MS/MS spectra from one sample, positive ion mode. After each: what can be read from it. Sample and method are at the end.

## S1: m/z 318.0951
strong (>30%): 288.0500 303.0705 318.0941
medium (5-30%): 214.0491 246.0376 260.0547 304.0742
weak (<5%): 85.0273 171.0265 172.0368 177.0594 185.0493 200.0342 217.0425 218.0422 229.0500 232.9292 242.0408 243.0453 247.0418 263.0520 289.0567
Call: Ion C16H16NO6+, likely [M+H]+ of C16H15NO6; structure open. It comes off at 3.7 min.
Peaks: 318.0941 C16H16NO6+ (precursor); 303.0705 C15H13NO6+•; 288.0500 C14H10NO6+ (C2H6 lost); 260.0547 C13H10NO5+ (C3H6O lost); 246.0376 C12H8NO5+ (C4H8O lost); 218.0422 C11H8NO4+ (C5H8O2 lost); 214.0491 C12H8NO3+ (C4H8O3 lost); 200.0342 C11H6NO3+ (C5H10O3 lost); 172.0368 C10H6NO2+ (C6H10O4 lost)

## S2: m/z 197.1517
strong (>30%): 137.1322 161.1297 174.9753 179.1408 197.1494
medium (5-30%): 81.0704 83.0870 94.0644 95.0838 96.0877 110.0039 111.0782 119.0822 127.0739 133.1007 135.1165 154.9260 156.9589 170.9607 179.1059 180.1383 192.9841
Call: Ion formula C12H21O2+; adduct and structure open. It comes off at 4.3 min.
Peaks: 179.1408 C12H19O+ (H2O lost); 137.1322 C10H17+ (C2H4O2 lost); 135.1165 C10H15+ (C2H6O2 lost); 133.1007 C10H13+ (C2H8O2 lost); 127.0739 C7H11O2+ (C5H10 lost); 95.0838 C7H11+ (C5H10O2 lost); 81.0704 C6H9+ (C6H12O2 lost)
Ranked candidates for C12H20O2 [M+H]+: 0.24 6-Dodecen-4-olide, CCCCCC=CCC1CCC(=O)O1; 0.08 6,6,10-trimethyl-1-oxaspiro[4.5]decan-2-one, CC1CCCC(C)(C)C12CCC(=O)O2; 0.08 5-[(E)-oct-3-enyl]oxolan-2-one, CCCCC=CCCC1CCC(=O)O1; 0.60 other

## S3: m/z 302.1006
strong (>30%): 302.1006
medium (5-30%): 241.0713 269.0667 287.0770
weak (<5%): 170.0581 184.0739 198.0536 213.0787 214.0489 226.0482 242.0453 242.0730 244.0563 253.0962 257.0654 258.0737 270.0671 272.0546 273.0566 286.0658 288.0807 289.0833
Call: Ion C16H16NO5+, likely [M+H]+ of C16H15NO5; structure open. Likely class: Quinolines and derivatives. It comes off at 4.4 min.
Peaks: 302.1006 C16H16NO5+ (precursor); 287.0770 C15H13NO5+•; 272.0546 C14H10NO5+ (C2H6 lost); 269.0667 C15H11NO4+•; 241.0713 C14H11NO3+•; 226.0482 C13H8NO3+ (C3H8O2 lost); 214.0489 C12H8NO3+ (C4H8O2 lost); 198.0536 C12H8NO2+ (C4H8O3 lost); 184.0739 C12H10NO+ (C4H6O4 lost); 170.0581 C11H8NO+ (C5H8O4 lost)
Ranked candidates for C16H15NO5 [M+H]+: 0.15 Citpressine I, COc1cc(O)c2c(=O)c3ccc(O)c(OC)c3n(C)c2c1; 0.05 grandisine I, COc1cc(O)c2c(=O)c3ccc(OC)c(O)c3n(C)c2c1; 0.80 other

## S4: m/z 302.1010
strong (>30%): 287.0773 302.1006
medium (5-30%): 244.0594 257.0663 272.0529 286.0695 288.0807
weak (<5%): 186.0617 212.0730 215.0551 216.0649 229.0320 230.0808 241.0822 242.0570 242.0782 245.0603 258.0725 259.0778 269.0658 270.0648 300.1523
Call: Ion C16H16NO5+, likely [M+H]+ of C16H15NO5; structure open. It comes off at 4.9 min.
Peaks: 302.1006 C16H16NO5+ (precursor); 287.0773 C15H13NO5+•; 286.0695 C15H12NO5+ (CH4 lost); 272.0529 C14H10NO5+ (C2H6 lost); 258.0725 C14H12NO4+ (C2H4O lost); 244.0594 C13H10NO4+ (C3H6O lost)
Ranked candidates for C16H15NO5 [M+H]+: 0.32 Citpressine I, COc1cc(O)c2c(=O)c3ccc(O)c(OC)c3n(C)c2c1; 0.09 grandisine I, COc1cc(O)c2c(=O)c3ccc(OC)c(O)c3n(C)c2c1; 0.59 other

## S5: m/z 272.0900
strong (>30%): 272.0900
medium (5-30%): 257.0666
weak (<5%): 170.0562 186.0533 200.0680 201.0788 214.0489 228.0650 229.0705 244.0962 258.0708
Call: Ion C15H14NO4+, likely [M+H]+ of C15H13NO4; structure open. It comes off at 5.0 min.
Peaks: 272.0900 C15H14NO4+ (precursor); 257.0666 C14H11NO4+•; 244.0962 C14H14NO3+ (CO lost); 229.0705 C13H11NO3+•; 228.0650 C13H10NO3+ (C2H4O lost); 214.0489 C12H8NO3+ (C3H6O lost); 200.0680 C12H10NO2+ (C3H4O2 lost)
Ranked candidates for C15H13NO4 [M+H]+: 0.10 6,8-dimethoxy-3-methyl-9H-carbazole-1,4-dione, COc1cc(OC)c2[nH]c3c(c2c1)C(=O)C(C)=CC3=O; 0.07 5,7-dimethoxy-3-methyl-9H-carbazole-1,4-dione, COc1cc(OC)c2c3c([nH]c2c1)C(=O)C=C(C)C3=O; 0.04 3,6-dimethoxy-2-methyl-9H-carbazole-1,4-dione, COC1=C(C)C(=O)c2[nH]c3ccc(OC)cc3c2C1=O; 0.03 8-hydroxy-3,7-dimethoxy-4-methylindeno[1,2-b]pyridin-5-one, COc1cc2c(cc1O)-c1ncc(OC)c(C)c1C2=O; 0.76 other

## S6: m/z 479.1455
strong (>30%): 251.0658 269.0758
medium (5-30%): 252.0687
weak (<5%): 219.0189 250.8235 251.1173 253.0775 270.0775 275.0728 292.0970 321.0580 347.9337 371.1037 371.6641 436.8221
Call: Ion formula C28H24NaO6+; adduct and structure open. Likely class: Coumarins and derivatives. It comes off at 5.4 min.
Peaks: 269.0758 C14H14NaO4+; 251.0658 C14H12NaO3+

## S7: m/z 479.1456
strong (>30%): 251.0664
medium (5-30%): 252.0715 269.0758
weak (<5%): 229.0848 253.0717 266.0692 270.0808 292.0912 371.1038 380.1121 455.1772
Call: Ion formula C28H24NaO6+; adduct and structure open. Likely class: Coumarins and derivatives. It comes off at 5.4 min.
Peaks: 269.0758 C14H14NaO4+; 251.0664 C14H12NaO3+

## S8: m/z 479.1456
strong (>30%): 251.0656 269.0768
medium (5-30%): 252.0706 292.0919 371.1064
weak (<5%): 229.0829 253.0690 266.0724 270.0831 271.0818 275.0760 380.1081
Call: Ion formula C28H24NaO6+; adduct and structure open. Likely class: Coumarins and derivatives. It comes off at 5.5 min.
Peaks: 371.1064 C27H15O2+ (CH9NaO4 lost); 251.0656 C14H12NaO3+

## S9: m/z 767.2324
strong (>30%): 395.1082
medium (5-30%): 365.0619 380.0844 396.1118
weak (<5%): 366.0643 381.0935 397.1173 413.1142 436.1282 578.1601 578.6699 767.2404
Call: Ion formula C40H40NaO14+; adduct and structure open. Likely class: Flavonoids. It comes off at 5.7 min.

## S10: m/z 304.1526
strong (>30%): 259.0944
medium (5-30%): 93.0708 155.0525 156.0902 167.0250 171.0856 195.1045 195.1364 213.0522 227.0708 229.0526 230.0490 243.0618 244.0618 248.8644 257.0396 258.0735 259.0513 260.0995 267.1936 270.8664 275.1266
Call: Ion formula C17H22NO4+; adduct and structure open. It comes off at 5.8 min.
Peaks: 275.1266 C16H19O4+ (CH3N lost); 259.0944 C15H15O4+ (C2H7N lost); 195.1364 C12H19O2+ (C5H3NO2 lost)

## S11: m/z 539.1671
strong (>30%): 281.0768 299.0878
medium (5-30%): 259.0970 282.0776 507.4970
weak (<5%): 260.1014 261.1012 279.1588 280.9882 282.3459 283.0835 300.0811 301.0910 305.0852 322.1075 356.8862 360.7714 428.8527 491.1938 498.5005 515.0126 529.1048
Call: Ion formula C30H28NaO8+; adduct and structure open. It comes off at 5.8 min.

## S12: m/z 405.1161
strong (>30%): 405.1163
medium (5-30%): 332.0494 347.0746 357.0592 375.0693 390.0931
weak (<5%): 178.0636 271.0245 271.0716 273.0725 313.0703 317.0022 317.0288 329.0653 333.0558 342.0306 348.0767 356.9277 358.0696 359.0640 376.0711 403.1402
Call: Ion formula C20H21O9+; adduct and structure open. Likely class: Flavonoids. It comes off at 5.9 min.
Peaks: 405.1163 C20H21O9+ (precursor); 390.0931 C19H18O9+•; 375.0693 C18H15O9+ (C2H6 lost); 357.0592 C18H13O8+ (C2H8O lost); 347.0746 C17H15O8+ (C3H6O lost); 332.0494 C16H12O8+•; 329.0653 C17H13O7+ (C3H8O2 lost); 317.0288 C15H9O8+ (C5H12O lost); 313.0703 C17H13O6+ (C3H8O3 lost); 273.0725 C15H13O5+ (C5H8O4 lost); 271.0716 C19H11O2+ (CH10O7 lost)

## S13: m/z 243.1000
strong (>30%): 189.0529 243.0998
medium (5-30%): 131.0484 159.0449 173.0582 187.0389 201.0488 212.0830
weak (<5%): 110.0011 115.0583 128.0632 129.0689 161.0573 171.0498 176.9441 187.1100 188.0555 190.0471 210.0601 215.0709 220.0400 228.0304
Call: Ion formula C15H15O3+; adduct and structure open. Likely class: Coumarins and derivatives. It comes off at 6.1 min.
Peaks: 243.0998 C15H15O3+ (precursor); 212.0830 C14H12O2+•; 189.0529 C11H9O3+ (C4H6 lost); 187.1100 C13H15O+ (C2O2 lost); 187.0389 C11H7O3+ (C4H8 lost); 173.0582 C11H9O2+ (C4H6O lost); 161.0573 C10H9O2+ (C5H6O lost); 131.0484 C9H7O+ (C6H8O2 lost); 129.0689 C10H9+ (C5H6O3 lost)
Ranked candidates: 0.07 Auraptenol, C=C(C)C(O)Cc1c(OC)ccc2ccc(=O)oc12 as [M+H-H2O]+; 0.06 Meranzin, COc1ccc2ccc(=O)oc2c1CC(O)C(C)(C)O as [M+H-2H2O]+; 0.87 other

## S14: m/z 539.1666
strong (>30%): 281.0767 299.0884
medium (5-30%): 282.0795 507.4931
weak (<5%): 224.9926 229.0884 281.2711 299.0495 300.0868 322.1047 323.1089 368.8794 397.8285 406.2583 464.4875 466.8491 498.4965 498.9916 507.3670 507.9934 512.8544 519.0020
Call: Ion formula C30H28NaO8+; adduct and structure open. It comes off at 6.1 min.

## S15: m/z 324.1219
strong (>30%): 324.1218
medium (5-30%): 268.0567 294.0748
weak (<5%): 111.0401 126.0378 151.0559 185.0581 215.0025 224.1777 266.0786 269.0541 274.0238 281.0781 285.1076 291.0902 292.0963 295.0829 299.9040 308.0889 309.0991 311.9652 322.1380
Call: Ion formula C19H18NO4+; adduct and structure open. Likely class: Quinolines and derivatives. It comes off at 6.6 min.
Peaks: 324.1218 C19H18NO4+ (precursor); 309.0991 C18H15NO4+•; 308.0889 C18H14NO4+ (CH4 lost); 294.0748 C17H12NO4+ (C2H6 lost); 292.0963 C18H14NO3+ (CH4O lost); 281.0781 C17H13O4+ (C2H5N lost); 268.0567 C15H10NO4+ (C4H8 lost); 266.0786 C16H12NO3+ (C3H6O lost); 185.0581 C12H9O2+ (C7H9NO2 lost)

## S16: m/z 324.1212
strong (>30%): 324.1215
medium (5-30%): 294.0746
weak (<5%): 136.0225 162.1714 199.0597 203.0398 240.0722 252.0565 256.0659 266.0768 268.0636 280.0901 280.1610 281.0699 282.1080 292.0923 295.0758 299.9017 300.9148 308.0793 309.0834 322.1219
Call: Ion formula C19H18NO4+; adduct and structure open. It comes off at 6.6 min.
Peaks: 324.1215 C19H18NO4+ (precursor); 294.0746 C17H12NO4+ (C2H6 lost)

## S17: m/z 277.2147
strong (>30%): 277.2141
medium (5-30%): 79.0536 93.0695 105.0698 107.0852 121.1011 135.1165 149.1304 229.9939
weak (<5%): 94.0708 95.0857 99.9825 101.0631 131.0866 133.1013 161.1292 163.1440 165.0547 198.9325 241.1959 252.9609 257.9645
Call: Ion formula C18H29O2+; adduct and structure open. It comes off at 6.8 min.
Peaks: 277.2141 C18H29O2+ (precursor); 149.1304 C11H17+ (C7H12O2 lost); 135.1165 C10H15+ (C8H14O2 lost); 133.1013 C10H13+ (C8H16O2 lost); 121.1011 C9H13+ (C9H16O2 lost); 107.0852 C8H11+ (C10H18O2 lost); 105.0698 C8H9+ (C10H20O2 lost); 95.0857 C7H11+ (C11H18O2 lost); 93.0695 C7H9+ (C11H20O2 lost); 79.0536 C6H7+ (C12H22O2 lost)

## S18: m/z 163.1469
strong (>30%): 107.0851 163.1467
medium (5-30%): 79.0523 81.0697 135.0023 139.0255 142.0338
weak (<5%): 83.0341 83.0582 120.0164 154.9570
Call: Ion formula C12H19+; adduct and structure open. It comes off at 8.0 min.
Peaks: 163.1467 C12H19+ (precursor); 107.0851 C8H11+ (C4H8 lost); 81.0697 C6H9+ (C6H10 lost)

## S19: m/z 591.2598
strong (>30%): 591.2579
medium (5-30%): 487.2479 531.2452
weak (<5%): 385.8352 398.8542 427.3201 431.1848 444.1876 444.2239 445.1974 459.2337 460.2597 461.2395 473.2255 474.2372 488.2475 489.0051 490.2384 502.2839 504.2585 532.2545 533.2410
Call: No confident match or formula. It comes off at 9.8 min.

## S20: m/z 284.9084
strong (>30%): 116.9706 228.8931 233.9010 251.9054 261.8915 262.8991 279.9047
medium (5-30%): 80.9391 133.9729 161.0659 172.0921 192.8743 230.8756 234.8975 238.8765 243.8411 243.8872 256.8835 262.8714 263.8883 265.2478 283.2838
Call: Unassigned. It comes off at 12.8 min.

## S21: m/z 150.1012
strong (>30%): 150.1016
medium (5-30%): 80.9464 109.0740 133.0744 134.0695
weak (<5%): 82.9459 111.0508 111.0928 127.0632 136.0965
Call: Ion formula C8H12N3+; adduct and structure open. It comes off at 14.6 min.
Peaks: 150.1016 C8H12N3+ (precursor); 134.0695 C7H8N3+ (CH4 lost); 133.0744 C8H9N2+ (NH3 lost); 109.0740 C6H9N2+ (C2H3N lost)

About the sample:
Species: Citrus sinensis
MS platform: maXis 4G
Study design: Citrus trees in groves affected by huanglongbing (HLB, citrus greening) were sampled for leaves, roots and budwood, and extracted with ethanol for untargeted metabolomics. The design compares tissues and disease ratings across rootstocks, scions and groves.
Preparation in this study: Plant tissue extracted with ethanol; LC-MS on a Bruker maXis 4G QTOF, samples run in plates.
Sample: genotype: rootstock: Cleopatra Mandarin; material: Roots; hlb disease rating: 3.5; strain: Temple
Data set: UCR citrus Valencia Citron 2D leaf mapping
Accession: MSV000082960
